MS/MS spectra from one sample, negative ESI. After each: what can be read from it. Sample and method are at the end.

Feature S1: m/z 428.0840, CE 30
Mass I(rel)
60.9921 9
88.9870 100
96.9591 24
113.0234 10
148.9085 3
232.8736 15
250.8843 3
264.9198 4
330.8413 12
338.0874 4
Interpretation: Unknown.

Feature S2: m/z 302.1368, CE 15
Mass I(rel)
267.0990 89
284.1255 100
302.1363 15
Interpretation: Likely formula C12H21N3O6 ([M-H]-, ion C12H20N3O6-). Class: Polypeptides.
Ranked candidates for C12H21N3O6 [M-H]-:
- Asp-Ala-Val, CC(NC(=O)C(N)CC(=O)O)C(=O)NC(C(=O)O)C(C)C (0.51)
- Asp-Val-Ala, CC(NC(=O)C(NC(=O)C(N)CC(=O)O)C(C)C)C(=O)O (0.04)
- something else (0.45)
Peak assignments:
- 302.1363: C12H20N3O6- (precursor)
- 284.1255: C12H18N3O5- loss of H2O
- 267.0990: C12H15N2O5- loss of H2O + NH3

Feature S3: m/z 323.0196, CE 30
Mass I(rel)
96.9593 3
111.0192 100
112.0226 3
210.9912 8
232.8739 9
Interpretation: Likely formula C9H12N2O9S ([M-H]-, ion C9H11N2O9S-).
Ranked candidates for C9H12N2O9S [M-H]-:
- O=c1ccn(C2OC(CO)C(OS(=O)(=O)O)C2O)c(=O)[nH]1 (0.15)
- O=c1ccn(C2OC(COS(=O)(=O)O)C(O)C2O)c(=O)[nH]1 (0.06)
- something else (0.79)
Peak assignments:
- 210.9912: C5H7O7S- loss of C4H4N2O2
- 111.0192: C4H3N2O2-

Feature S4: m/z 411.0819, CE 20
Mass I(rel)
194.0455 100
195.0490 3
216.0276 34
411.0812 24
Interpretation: Ion formula C18H16N2NaO8-; adduct and structure open. Another ion of the same compound would help confirm this.
Peak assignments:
- 411.0812: C18H16N2NaO8- (precursor)
- 216.0276: C9H7NNaO4- loss of C9H9NO4
- 194.0455: C9H8NO4-

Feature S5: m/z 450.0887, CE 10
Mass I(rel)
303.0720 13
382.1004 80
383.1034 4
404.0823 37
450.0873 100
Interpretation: Ion formula C15H17N5NaO10-; adduct and structure open. Class: Purine nucleosides. Another ion of the same compound would help confirm this.
Peak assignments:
- 450.0873: C15H17N5NaO10- (precursor)
- 404.0823: C14H15N5NaO8- loss of CH2O2

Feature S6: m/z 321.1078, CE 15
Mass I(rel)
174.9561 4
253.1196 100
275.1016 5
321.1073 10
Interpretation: Ion formula C13H18N2NaO6-; adduct and structure open. Another ion of the same compound would help confirm this.
Peak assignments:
- 321.1073: C13H18N2NaO6- (precursor)
- 275.1016: C12H16N2NaO4- loss of CH2O2
- 253.1196: C12H17N2O4- loss of CHNaO2

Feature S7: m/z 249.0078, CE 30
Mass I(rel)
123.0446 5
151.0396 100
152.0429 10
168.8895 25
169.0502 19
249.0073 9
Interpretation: Likely formula C8H10O7S ([M-H]-, ion C8H9O7S-).
Ranked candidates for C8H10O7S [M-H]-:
- O=S(=O)(O)Oc1cc(C(O)CO)ccc1O (in silico) (0.13)
- 3,4-Dihydroxyphenylglycol O-sulfate, O=S(=O)(O)Oc1ccc(C(O)CO)cc1O (0.09)
- something else (0.78)
Peak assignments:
- 249.0073: C8H9O7S- (precursor)
- 169.0502: C8H9O4- loss of SO3
- 151.0396: C8H7O3- loss of H2O4S
- 123.0446: C7H7O2- loss of CH2O5S

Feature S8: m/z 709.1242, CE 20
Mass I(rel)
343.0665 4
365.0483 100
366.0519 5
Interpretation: Ion formula C28H30NaO20-; adduct and structure open. Another ion of the same compound would help confirm this.

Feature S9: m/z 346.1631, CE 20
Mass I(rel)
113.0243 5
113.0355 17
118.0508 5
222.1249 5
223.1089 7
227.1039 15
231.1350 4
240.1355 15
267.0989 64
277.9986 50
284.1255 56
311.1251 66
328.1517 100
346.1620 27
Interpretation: Likely formula C14H25N3O7 ([M-H]-, ion C14H24N3O7-). Class: Polypeptides.
Ranked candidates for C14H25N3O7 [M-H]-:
- Asp-Ile-Thr, CCC(C)C(NC(=O)C(N)CC(=O)O)C(=O)NC(C(=O)O)C(C)O (0.16)
- Asp-Leu-Thr, CC(C)CC(NC(=O)C(N)CC(=O)O)C(=O)NC(C(=O)O)C(C)O (0.16)
- something else (0.68)
Peak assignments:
- 346.1620: C14H24N3O7- (precursor)
- 328.1517: C14H22N3O6- loss of H2O
- 311.1251: C14H19N2O6- loss of H2O + NH3
- 284.1255: C12H18N3O5- loss of C2H6O2
- 267.0989: C12H15N2O5- loss of C2H9NO2
- 240.1355: C11H18N3O3- loss of C3H6O4
- 231.1350: C10H19N2O4- loss of C4H5NO3
- 227.1039: C10H15N2O4- loss of C4H9NO3
- 223.1089: C11H15N2O3- loss of C3H9NO4
- 222.1249: C11H16N3O2- loss of C3H8O5
- 118.0508: C4H8NO3-
- 113.0355: C4H5N2O2-
- 113.0243: C5H5O3-

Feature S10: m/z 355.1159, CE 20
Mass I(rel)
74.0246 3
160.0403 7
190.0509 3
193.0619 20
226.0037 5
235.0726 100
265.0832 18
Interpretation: Likely formula C15H20N2O8 ([M-H]-, ion C15H19N2O8-).
Ranked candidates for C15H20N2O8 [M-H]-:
- O=C(O)CNC(=O)c1ccccc1NC1OC(CO)C(O)C(O)C1O (in silico) (0.09)
- O=C(O)CNC(=O)c1ccc(NC2OC(CO)C(O)C(O)C2O)cc1 (in silico) (0.03)
- something else (0.88)
Peak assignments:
- 265.0832: C12H13N2O5- loss of C3H6O3
- 235.0726: C11H11N2O4- loss of C4H8O4
- 193.0619: C9H9N2O3- loss of C6H10O5
- 160.0403: C9H6NO2- loss of C6H13NO6

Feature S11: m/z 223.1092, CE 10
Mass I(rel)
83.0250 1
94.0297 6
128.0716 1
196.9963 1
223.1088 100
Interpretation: Ion formula C11H15N2O3-; adduct and structure open.
Peak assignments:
- 223.1088: C11H15N2O3- (precursor)
- 128.0716: C6H10NO2- loss of C5H5NO
- 94.0297: C5H4NO- loss of C6H11NO2
- 83.0250: C3H3N2O- loss of C8H12O2

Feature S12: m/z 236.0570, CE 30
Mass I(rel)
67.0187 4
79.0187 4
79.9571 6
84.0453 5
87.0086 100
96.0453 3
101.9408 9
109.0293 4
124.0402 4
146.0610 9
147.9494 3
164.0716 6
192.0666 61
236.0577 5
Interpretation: Likely formula C11H11NO5 ([M-H]-, ion C11H10NO5-).
Ranked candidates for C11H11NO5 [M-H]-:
- O=C(CN1C(=O)CCC1C(=O)O)c1ccco1 (0.15)
- O=C(O)CC1=C(c2ccoc2)CNC1C(=O)O (0.03)
- something else (0.82)
Peak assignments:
- 236.0577: C11H10NO5- (precursor)
- 192.0666: C10H10NO3- loss of CO2
- 164.0716: C9H10NO2- loss of C2O3
- 146.0610: C9H8NO- loss of C2H2O4
- 87.0086: C3H3O3- loss of C8H7NO2
- 84.0453: C4H6NO- loss of C7H4O4
- 79.0187: C5H3O- loss of C6H7NO4

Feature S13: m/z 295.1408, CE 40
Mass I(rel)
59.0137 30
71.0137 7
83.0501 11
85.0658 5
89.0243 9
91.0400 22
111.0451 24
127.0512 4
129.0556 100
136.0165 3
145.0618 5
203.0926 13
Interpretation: Ion formula C12H23O8-; adduct and structure open.
Peak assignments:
- 203.0926: C9H15O5- loss of C3H8O3
- 129.0556: C6H9O3- loss of C6H14O5
- 111.0451: C6H7O2- loss of C6H16O6
- 91.0400: C3H7O3-
- 89.0243: C3H5O3-
- 85.0658: C5H9O-
- 83.0501: C5H7O-
- 71.0137: C3H3O2-
- 59.0137: C2H3O2-

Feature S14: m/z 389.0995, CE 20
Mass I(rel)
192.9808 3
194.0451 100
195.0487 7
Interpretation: Ion formula C18H17N2O8-; adduct and structure open.
Peak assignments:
- 194.0451: C9H8NO4- loss of C9H9NO4

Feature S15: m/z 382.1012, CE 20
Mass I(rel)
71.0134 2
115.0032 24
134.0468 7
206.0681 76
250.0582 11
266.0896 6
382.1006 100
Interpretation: Level 2: S-N6-succinyladenosine | C14H17N5O8 | [M-H]- | O=C(O)CC(Nc1ncnc2c1ncn2C1OC(CO)C(O)C1O)C(=O)O. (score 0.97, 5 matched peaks).
Peak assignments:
- 382.1006: C14H16N5O8- (precursor)
- 250.0582: C9H8N5O4- loss of C5H8O4
- 206.0681: C8H8N5O2- loss of C6H8O6
- 115.0032: C4H3O4-

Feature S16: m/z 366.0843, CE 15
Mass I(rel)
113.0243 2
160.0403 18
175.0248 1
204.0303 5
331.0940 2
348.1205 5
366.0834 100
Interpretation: Likely formula C16H17NO9 ([M-H]-, ion C16H16NO9-).
Ranked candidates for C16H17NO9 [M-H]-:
- Xanthurenate-8-O-glucoside, O=C(O)c1cc(O)c2cccc(OC3OC(CO)C(O)C(O)C3O)c2n1 (0.24)
- Zeanoside B, O=C(O)c1cc(=O)[nH]c2c(OC3OC(CO)C(O)C(O)C3O)cccc12 (0.07)
- O=C(O)c1cc(OC2OC(CO)C(O)C(O)C2O)c2cccc(O)c2n1 (0.03)
- something else (0.66)
Peak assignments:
- 366.0834: C16H16NO9- (precursor)
- 204.0303: C10H6NO4- loss of C6H10O5
- 175.0248: C6H7O6- loss of C10H9NO3
- 160.0403: C9H6NO2-
- 113.0243: C5H5O3-

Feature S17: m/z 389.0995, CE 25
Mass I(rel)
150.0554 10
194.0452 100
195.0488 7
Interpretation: Ion formula C18H17N2O8-; adduct and structure open.
Peak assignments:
- 194.0452: C9H8NO4- loss of C9H9NO4
- 150.0554: C8H8NO2-

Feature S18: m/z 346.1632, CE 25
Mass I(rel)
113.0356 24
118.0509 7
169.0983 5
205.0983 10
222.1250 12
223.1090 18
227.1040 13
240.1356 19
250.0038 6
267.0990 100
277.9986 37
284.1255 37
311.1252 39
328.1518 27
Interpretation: Likely formula C14H25N3O7 ([M-H]-, ion C14H24N3O7-). Class: Polypeptides.
Ranked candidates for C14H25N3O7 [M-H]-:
- Asp-Ile-Thr, CCC(C)C(NC(=O)C(N)CC(=O)O)C(=O)NC(C(=O)O)C(C)O (0.16)
- Asp-Leu-Thr, CC(C)CC(NC(=O)C(N)CC(=O)O)C(=O)NC(C(=O)O)C(C)O (0.16)
- something else (0.68)
Peak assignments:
- 328.1518: C14H22N3O6- loss of H2O
- 311.1252: C14H19N2O6- loss of H2O + NH3
- 284.1255: C12H18N3O5- loss of C2H6O2
- 267.0990: C12H15N2O5- loss of C2H9NO2
- 240.1356: C11H18N3O3- loss of C3H6O4
- 227.1040: C10H15N2O4- loss of C4H9NO3
- 223.1090: C11H15N2O3- loss of C3H9NO4
- 222.1250: C11H16N3O2- loss of C3H8O5
- 205.0983: C11H13N2O2- loss of C3H11NO5
- 169.0983: C8H13N2O2- loss of C6H11NO5
- 118.0509: C4H8NO3-
- 113.0356: C4H5N2O2-

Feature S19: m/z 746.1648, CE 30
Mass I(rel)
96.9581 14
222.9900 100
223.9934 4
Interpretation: No confident match or formula.

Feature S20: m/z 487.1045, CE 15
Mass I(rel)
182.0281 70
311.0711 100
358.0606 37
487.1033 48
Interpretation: Likely formula C19H24N2O11S ([M-H]-, ion C19H23N2O11S-). Class: Carboxylic acids and derivatives.
Peak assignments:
- 487.1033: C19H23N2O11S- (precursor)
- 358.0606: C14H16NO8S- loss of C5H7NO3
- 311.0711: C13H15N2O5S- loss of C6H8O6
- 182.0281: C8H8NO2S-

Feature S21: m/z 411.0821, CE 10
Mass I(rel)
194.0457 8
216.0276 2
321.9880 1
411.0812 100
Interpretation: Ion formula C18H16N2NaO8-; adduct and structure open. Another ion of the same compound would help confirm this.
Peak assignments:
- 411.0812: C18H16N2NaO8- (precursor)
- 216.0276: C9H7NNaO4- loss of C9H9NO4
- 194.0457: C9H8NO4-

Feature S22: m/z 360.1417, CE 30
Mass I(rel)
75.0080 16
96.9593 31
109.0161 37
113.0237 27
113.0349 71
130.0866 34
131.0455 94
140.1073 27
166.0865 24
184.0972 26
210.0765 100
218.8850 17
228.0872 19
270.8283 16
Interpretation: Likely formula C14H23N3O8 ([M-H]-, ion C14H22N3O8-). Class: Polypeptides.
Ranked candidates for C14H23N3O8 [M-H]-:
- Asp-Asp-Leu, CC(C)CC(NC(=O)C(CC(=O)O)NC(=O)C(N)CC(=O)O)C(=O)O (0.12)
- Asp-Asp-Ile, CCC(C)C(NC(=O)C(CC(=O)O)NC(=O)C(N)CC(=O)O)C(=O)O (0.12)
- something else (0.76)
Peak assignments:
- 228.0872: C10H14NO5- loss of C4H8N2O3
- 210.0765: C10H12NO4- loss of C4H10N2O4
- 184.0972: C9H14NO3- loss of C5H8N2O5
- 166.0865: C9H12NO2- loss of C5H10N2O6
- 140.1073: C8H14NO-
- 131.0455: C4H7N2O3-
- 130.0866: C6H12NO2-
- 113.0349: C4H5N2O2-
- 113.0237: C5H5O3-
- 109.0161: C5H3NO2-•
- 75.0080: C2H3O3-

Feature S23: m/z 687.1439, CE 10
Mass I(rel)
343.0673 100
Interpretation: Ion formula C28H31O20-; adduct and structure open.
Peak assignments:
- 343.0673: C14H15O10-

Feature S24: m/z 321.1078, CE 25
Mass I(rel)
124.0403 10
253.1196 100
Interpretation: Ion formula C13H18N2NaO6-; adduct and structure open. Another ion of the same compound would help confirm this.
Peak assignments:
- 253.1196: C12H17N2O4- loss of CHNaO2
- 124.0403: C6H6NO2- loss of C7H12NNaO4

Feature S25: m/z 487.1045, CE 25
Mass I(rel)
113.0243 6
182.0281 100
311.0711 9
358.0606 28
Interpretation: Likely formula C19H24N2O11S ([M-H]-, ion C19H23N2O11S-).
Peak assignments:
- 358.0606: C14H16NO8S- loss of C5H7NO3
- 311.0711: C13H15N2O5S- loss of C6H8O6
- 182.0281: C8H8NO2S-
- 113.0243: C5H5O3-

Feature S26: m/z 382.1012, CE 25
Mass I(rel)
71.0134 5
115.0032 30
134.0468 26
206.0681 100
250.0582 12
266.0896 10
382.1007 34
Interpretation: Level 2: S-N6-succinyladenosine | C14H17N5O8 | [M-H]- | N(c1ncnc2c1ncn2C1OC(CO)C(O)C1O)C(CC(=O)O)C(=O)O. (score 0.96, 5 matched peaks).
Peak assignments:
- 382.1007: C14H16N5O8- (precursor)
- 250.0582: C9H8N5O4- loss of C5H8O4
- 206.0681: C8H8N5O2- loss of C6H8O6
- 115.0032: C4H3O4-

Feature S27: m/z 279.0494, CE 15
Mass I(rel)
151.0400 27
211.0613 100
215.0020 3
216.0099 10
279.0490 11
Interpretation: Unknown.

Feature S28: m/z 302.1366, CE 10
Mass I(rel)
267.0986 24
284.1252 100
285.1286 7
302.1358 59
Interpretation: Likely formula C12H21N3O6 ([M-H]-, ion C12H20N3O6-).
Ranked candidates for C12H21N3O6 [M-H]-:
- Asp-Ala-Val, CC(NC(=O)C(N)CC(=O)O)C(=O)NC(C(=O)O)C(C)C (0.51)
- Asp-Val-Ala, CC(NC(=O)C(NC(=O)C(N)CC(=O)O)C(C)C)C(=O)O (0.04)
- something else (0.45)
Peak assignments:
- 302.1358: C12H20N3O6- (precursor)
- 284.1252: C12H18N3O5- loss of H2O
- 267.0986: C12H15N2O5- loss of H2O + NH3

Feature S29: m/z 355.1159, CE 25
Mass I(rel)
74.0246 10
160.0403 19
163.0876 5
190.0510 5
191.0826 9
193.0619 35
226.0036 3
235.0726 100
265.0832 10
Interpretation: Likely formula C15H20N2O8 ([M-H]-, ion C15H19N2O8-).
Ranked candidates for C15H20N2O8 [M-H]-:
- O=C(O)CNC(=O)c1ccccc1NC1OC(CO)C(O)C(O)C1O (in silico) (0.09)
- O=C(O)CNC(=O)c1ccc(NC2OC(CO)C(O)C(O)C2O)cc1 (in silico) (0.03)
- something else (0.88)
Peak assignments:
- 265.0832: C12H13N2O5- loss of C3H6O3
- 235.0726: C11H11N2O4- loss of C4H8O4
- 193.0619: C9H9N2O3- loss of C6H10O5
- 191.0826: C10H11N2O2- loss of C5H8O6
- 190.0510: C10H8NO3- loss of C5H11NO5
- 163.0876: C9H11N2O- loss of C6H8O7
- 160.0403: C9H6NO2- loss of C6H13NO6
- 74.0246: C2H4NO2-

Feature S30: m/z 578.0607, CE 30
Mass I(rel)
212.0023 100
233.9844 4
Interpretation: No annotation.

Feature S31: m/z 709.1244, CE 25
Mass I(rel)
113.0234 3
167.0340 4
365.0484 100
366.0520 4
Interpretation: Ion formula C28H30NaO20-; adduct and structure open. Another ion of the same compound would help confirm this.
Peak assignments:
- 167.0340: C8H7O4-

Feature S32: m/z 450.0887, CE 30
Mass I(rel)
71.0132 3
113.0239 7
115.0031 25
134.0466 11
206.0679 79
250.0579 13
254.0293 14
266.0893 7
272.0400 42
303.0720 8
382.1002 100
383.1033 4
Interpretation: Ion formula C15H17N5NaO10-; adduct and structure open. Class: Purine nucleosides. Another ion of the same compound would help confirm this.
Peak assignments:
- 113.0239: C5H5O3-

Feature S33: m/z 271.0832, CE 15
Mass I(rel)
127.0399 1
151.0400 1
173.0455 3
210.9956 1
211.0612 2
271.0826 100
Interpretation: Ion formula C12H15O7-; adduct and structure open.
Peak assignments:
- 271.0826: C12H15O7- (precursor)
- 211.0612: C10H11O5- loss of C2H4O2
- 173.0455: C7H9O5- loss of C5H6O2
- 151.0400: C8H7O3- loss of C4H8O4
- 127.0399: C6H7O3- loss of C6H8O4

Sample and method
Species named by the depositors: Homo sapiens
Project: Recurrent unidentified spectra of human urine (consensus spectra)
